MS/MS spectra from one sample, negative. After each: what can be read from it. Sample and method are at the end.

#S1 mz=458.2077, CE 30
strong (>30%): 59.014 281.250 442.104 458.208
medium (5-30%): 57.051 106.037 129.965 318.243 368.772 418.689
No annotation. Retention time: 5.0 min.

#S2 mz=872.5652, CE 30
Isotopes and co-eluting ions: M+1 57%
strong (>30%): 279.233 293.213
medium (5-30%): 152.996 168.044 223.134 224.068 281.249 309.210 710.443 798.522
Best ion formula, uncertain: C46H83NO12P-. Class: Glycerophospholipids. (p = 0.63). Retention time: 5.2 min.

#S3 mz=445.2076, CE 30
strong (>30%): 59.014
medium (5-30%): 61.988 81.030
Composition C21H33O10-; not identified further. This ion alone may not settle the call. (p = 0.93). Retention time: 5.2 min.

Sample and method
Source: Caenorhabditis elegans
MS platform: Thermo Orbitrap ID-X Tribrid
Preparation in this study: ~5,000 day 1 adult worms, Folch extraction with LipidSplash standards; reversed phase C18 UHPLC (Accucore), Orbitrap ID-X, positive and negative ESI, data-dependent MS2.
Medium: NGM plates with OP50, 51 mM NaCl
Time: day 1 adult
Genotype: wild type
Material: whole worms (day 1 adults)
Method: negative mode lipidomics, C18
Dataset: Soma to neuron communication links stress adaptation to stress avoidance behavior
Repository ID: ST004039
